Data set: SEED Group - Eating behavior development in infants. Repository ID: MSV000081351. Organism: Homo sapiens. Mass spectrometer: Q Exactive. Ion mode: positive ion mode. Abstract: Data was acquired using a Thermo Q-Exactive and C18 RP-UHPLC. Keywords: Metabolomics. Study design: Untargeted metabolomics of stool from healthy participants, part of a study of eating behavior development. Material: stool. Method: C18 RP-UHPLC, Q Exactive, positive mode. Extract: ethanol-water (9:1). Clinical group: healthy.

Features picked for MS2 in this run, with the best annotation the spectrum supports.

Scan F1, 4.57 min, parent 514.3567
59.0496[81] "C3H7O+", 81.0700[3], 85.0649[3], 95.0854[3], 103.0753[16] "C5H11O2+", 109.1012[3], 115.0753[3], 117.0910[8] "C6H13O2+", 131.0703[100] "C6H11O3+", 132.0737[3], 146.1651[3], 175.1328[3], 189.1120[5] "C9H17O4+", 447.3470[3]
Annotation: C24H52NO10+; most likely C24H48O10 as [M+NH4]+. No structure assigned.
Structure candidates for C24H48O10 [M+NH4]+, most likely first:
  16% CC(O)COC(C)COC(C)COC(C)COC(C)COC(C)COC(C)COC(C)C(=O)O (in silico)
  8% CC(O)COC(C)COC(C)COC(C)C(=O)OC(C)COC(C)COC(C)COC(C)CO
  4% CC(O)COC(C)COC(C)COC(C)COC(C)COC(C)COC(C)COCCC(=O)O
  72% none of these

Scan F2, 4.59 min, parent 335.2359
95.0855[9] "C7H11+", 119.0855[7] "C9H11+", 183.1168[9] "C14H15+", 199.1480[8] "C15H19+", 209.1324[100] "C16H17+", 210.1357[8], 223.1482[6] "C17H19+", 227.1431[69] "C16H19O+", 235.1479[12] "C18H19+", 253.1584[17] "C18H21O+", 263.1789[7] "C20H23+", 291.2101[7] "C22H27+", 317.2260[56] "C24H29+", 335.2365[54] "precursor"
Annotation: Best ion formula, uncertain: C24H31O+. Possibly formed in the source.

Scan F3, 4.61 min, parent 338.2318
60.0812[8] "C3H10N+", 67.0545[2], 79.0543[7] "C6H7+", 81.0700[3], 85.0284[100] "C4H5O2+", 93.0698[6] "C7H9+", 107.0855[4], 144.1018[3], 149.1324[16] "C11H17+", 157.0496[3], 177.1273[4], 195.1378[2], 279.1585[19] "C16H23O4+", 338.2322[48] "precursor"
Annotation: [M+H]+ of CAR 12:3, C19H31NO4 (rule-based lipid annotation).

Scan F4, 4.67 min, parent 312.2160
60.0812[5] "C3H10N+", 67.0545[6] "C5H7+", 69.0702[4] "C5H9+", 81.0700[13] "C6H9+", 85.0285[100] "C4H5O2+", 95.0491[4] "C6H7O+", 100.1120[3], 109.1011[4] "C8H13+", 123.1167[13] "C9H15+", 133.1010[4], 151.1117[17] "C10H15O+", 169.1222[18] "C10H17O2+", 253.1431[35] "C14H21O4+", 312.2166[31] "precursor"
Annotation: Fragments are those of a acylcarnitine. Mass fits CAR 10:2, C17H29NO4, as [M+H]+.

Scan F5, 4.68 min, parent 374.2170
81.0700[21] "C6H9+", 93.0698[28] "C7H9+", 95.0855[17] "C7H11+", 105.0698[22] "C8H9+", 107.0854[26] "C8H11+", 117.0698[16] "C9H9+", 119.0855[42] "C9H11+", 131.0854[22] "C10H11+", 133.1010[25], 135.1167[36] "C10H15+", 159.1168[66] "C12H15+", 177.1273[100] "C12H17O+", 237.1483[45] "C14H21O3+", 297.1689[50] "C16H25O5+"
Annotation: C18H32NO7+; most likely C18H28O7 as [M+NH4]+. No structure assigned.

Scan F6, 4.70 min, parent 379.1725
93.0698[42] "C7H9+", 121.1011[47] "C9H13+", 143.0855[52] "C11H11+", 145.1011[100] "C11H13+", 159.1167[31] "C12H15+", 165.0910[65] "C10H13O2+", 169.1011[50] "C13H13+", 171.1167[83] "C13H15+", 183.1166[30] "C14H15+", 197.1322[31] "C15H17+", 225.1637[50] "C17H21+", 297.2204[68], 319.1512[52] "C16H24NaO5+", 379.1725[69] "precursor"
Annotation: C18H28NaO7+; most likely C18H28O7 as [M+Na]+. No structure assigned.

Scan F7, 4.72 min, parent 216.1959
57.0703[2], 62.0604[3], 86.0601[2], 87.0441[9] "C4H7O2+", 95.0855[2], 156.1747[14] "C10H22N+", 174.1853[100] "C10H24NO+", 175.1888[5], 198.1851[12] "C12H24NO+", 216.1959[23] "precursor"
Annotation: Ion formula C12H26NO2+; adduct and structure open.

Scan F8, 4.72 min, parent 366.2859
57.0340[100] "C3H5O+", 59.0496[33] "C3H7O+", 79.0545[11] "C6H7+", 81.0700[19] "C6H9+", 93.0699[16] "C7H9+", 95.0855[12] "C7H11+", 99.0804[23] "C6H11O+", 109.1012[11] "C8H13+", 115.0753[17] "C6H11O2+", 121.0647[14] "C8H9O+", 157.1224[45] "C9H17O2+", 225.1846[17], 307.1142[18], 307.1511[15]
Annotation: C18H40NO6+; most likely C18H36O6 as [M+NH4]+. No structure assigned.
Structure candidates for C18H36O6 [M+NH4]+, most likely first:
  8% 1,5,9,13,17,21-hexaoxacyclotetracosane, C1COCCCOCCCOCCCOCCCOCCCOC1
  6% CC1COC(C)COC(C)COC(C)COC(C)COC(C)CO1
  4% C=CCOCC(C)OCC(C)OCC(C)OCC(C)OCC(C)O
  82% none of these

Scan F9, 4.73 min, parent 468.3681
81.0700[24] "C6H9+", 95.0854[20] "C7H11+", 109.1011[42] "C8H13+", 145.1011[32] "C11H13+", 169.1010[21] "C13H13+", 171.1167[27] "C13H15+", 251.1791[30] "C19H23+", 253.1947[25] "C19H25+", 279.2099[19], 297.2204[36], 361.2887[26], 379.2995[100] "C27H39O+", 397.3099[70] "C27H41O2+", 415.3203[42] "C27H43O3+"
Annotation: C27H50NO5+; most likely C27H46O5 as [M+NH4]+. No structure assigned.

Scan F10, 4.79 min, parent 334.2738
58.0656[16] "C3H8N+", 81.0700[3] "C6H9+", 91.0542[51] "C7H7+", 93.0699[3] "C7H9+", 95.0856[3] "C7H11+", 109.1013[3] "C8H13+", 119.0854[4] "C9H11+", 133.1013[2], 151.0754[3] "C9H11O2+", 151.1117[4] "C10H15O+", 177.0909[2] "C11H13O2+", 242.2115[27] "C14H28NO2+", 272.2580[2], 334.2731[100] "precursor"
Annotation: C21H36NO2+; most likely C21H36NO2 as [M]+. No structure assigned.
Structure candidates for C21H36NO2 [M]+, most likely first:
  22% C[N+](C)(CCCCCCCCCCCC(=O)O)Cc1ccccc1 (in silico)
  78% none of these

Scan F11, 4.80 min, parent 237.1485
91.0542[10] "C7H7+", 93.0699[32] "C7H9+", 105.0699[16] "C8H9+", 107.0855[27] "C8H11+", 117.0699[14] "C9H9+", 119.0856[21] "C9H11+", 121.0648[18] "C8H9O+", 131.0856[22] "C10H11+", 133.1012[14], 135.0805[12] "C9H11O+", 135.1168[40] "C10H15+", 159.1169[26] "C12H15+", 177.1275[100] "C12H17O+", 237.1482[34] "precursor"
Annotation: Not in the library, but it fragments like Jasmonic acid (CCC=CCC1C(=O)CCC1CC(=O)O) offset by +26.0157 = +C2H2. Likely C14H20O3, observed as [M+H]+. Probably C2H2 more (two carbons and a double bond); the site is not known. The link is tentative.

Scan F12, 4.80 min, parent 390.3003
95.0855[25] "C7H11+", 100.0757[22] "C5H10NO+", 107.0855[21] "C8H11+", 145.1012[21] "C11H13+", 147.1169[28] "C11H15+", 159.1169[45] "C12H15+", 161.1325[27] "C12H17+", 199.1481[25] "C15H19+", 213.1638[22] "C16H21+", 319.2419[37] "C24H31+", 337.2523[100] "C24H33O+", 354.2835[28], 355.2629[97] "C24H35O2+", 372.2929[32]
Annotation: Ion formula C24H40NO3+; adduct and structure open.
